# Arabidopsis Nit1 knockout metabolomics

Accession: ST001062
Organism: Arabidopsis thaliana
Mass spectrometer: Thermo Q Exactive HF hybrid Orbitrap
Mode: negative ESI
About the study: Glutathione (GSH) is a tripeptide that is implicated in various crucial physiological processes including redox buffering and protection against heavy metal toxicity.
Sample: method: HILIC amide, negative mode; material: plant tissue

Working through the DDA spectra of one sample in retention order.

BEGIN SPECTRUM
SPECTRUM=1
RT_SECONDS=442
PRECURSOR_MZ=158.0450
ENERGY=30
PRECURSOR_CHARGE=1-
- 84.0442 / 2
- 86.0599 / 69 C4H8NO- (C2O3 lost)
- 112.0393 / 100 C5H6NO2- (CH2O2 lost)
- 114.0549 / 27 C5H8NO2- (CO2 lost)
- 158.0451 / 36 C6H8NO4- precursor
END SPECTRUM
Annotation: Ion formula C6H8NO4-; adduct and structure open. Estimated probability 1.00.

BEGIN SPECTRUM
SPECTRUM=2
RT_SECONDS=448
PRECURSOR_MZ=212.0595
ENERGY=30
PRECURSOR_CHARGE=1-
- 53.0135 / 1
- 53.0167 / 1
- 64.9689 / 1 HO2S- (C6H13NO3 lost)
- 79.9561 / 4
- 80.9638 / 1 HO3S- (C6H13NO2 lost)
- 106.9797 / 2 C2H3O3S- (C4H11NO2 lost)
- 138.0220 / 1 C3H8NO3S- (C3H6O2 lost)
- 148.1118 / 1
- 164.0378 / 2 C5H10NO3S- (CH4O2 lost)
- 168.0329 / 9 C4H10NO4S- (C2H4O lost)
- 182.0486 / 2 C5H12NO4S- (CH2O lost)
- 212.0590 / 100 C6H14NO5S- precursor
END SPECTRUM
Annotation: Ion C6H14NO5S-, likely [M-H]- of C6H15NO5S; structure open. Estimated probability 0.97.
Ranked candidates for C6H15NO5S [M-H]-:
O=S(=O)(O)CCN(CCO)CCO: 0.45
CC[N+]([O-])(CCO)CCS(=O)(=O)O (in silico): 0.07
not listed: 0.48

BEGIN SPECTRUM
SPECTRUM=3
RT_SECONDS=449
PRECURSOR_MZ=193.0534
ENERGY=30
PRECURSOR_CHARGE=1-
- 83.0490 / 5 C5H7O- (C2H6O3S lost)
- 111.0444 / 4
- 129.0547 / 100 C6H9O3- (CH4OS lost)
- 147.0478 / 3
- 161.0267 / 4 C6H9O3S- (CH4O lost)
- 178.0299 / 30
- 193.0535 / 66 C7H13O4S- precursor
END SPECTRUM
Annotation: Ion C7H13O4S-, likely [M-H]- of C7H14O4S; structure open. Estimated probability 0.93.
Ranked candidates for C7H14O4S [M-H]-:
C[S+]([O-])CCCCC(O)C(=O)O (in silico): 0.21
not listed: 0.79

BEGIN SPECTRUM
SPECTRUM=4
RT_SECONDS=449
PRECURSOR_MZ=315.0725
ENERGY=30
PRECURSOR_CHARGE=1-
- 61.9869 / 1
- 108.0202 / 1
- 109.0284 / 26 C6H5O2-
- 133.0495 / 1
- 151.0390 / 1 C8H7O3- (C5H8O6 lost)
- 152.0106 / 10 C7H4O4-•
- 153.0184 / 69 C7H5O4- (C6H10O5 lost)
- 315.0725 / 100 C13H15O9- precursor
END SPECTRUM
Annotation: [M-H]- of C13H16O9. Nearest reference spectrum gentisic acid 5-O-beta-glucoside, C(=O)(O)c1cc(OC2OC(CO)C(O)C(O)C2O)ccc1O; the fit is partial, so an isomer is as likely.

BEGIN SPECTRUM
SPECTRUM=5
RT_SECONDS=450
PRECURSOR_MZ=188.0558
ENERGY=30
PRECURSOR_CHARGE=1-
- 57.0334 / 1
- 83.0127 / 6 C4H3O2- (C3H7NO3 lost)
- 86.0238 / 1
- 86.0599 / 1
- 96.0442 / 3
- 98.0236 / 43 C4H4NO2- (C3H6O3 lost)
- 98.0600 / 2
- 108.0444 / 2
- 112.0391 / 2
- 114.0549 / 39 C5H8NO2- (C2H2O3 lost)
- 116.0706 / 14 C5H10NO2- (C2O3 lost)
- 124.0392 / 4 C6H6NO2- (CH2O2 + H2O lost)
- 126.0550 / 12 C6H8NO2- (CH2O3 lost)
- 142.0500 / 100 C6H8NO3- (CH2O2 lost)
- 144.0656 / 54 C6H10NO3- (CO2 lost)
- 170.0453 / 1
- 188.0559 / 85 C7H10NO5- precursor
END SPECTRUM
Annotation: Ion formula C7H10NO5-; adduct and structure open. Estimated probability 0.99.
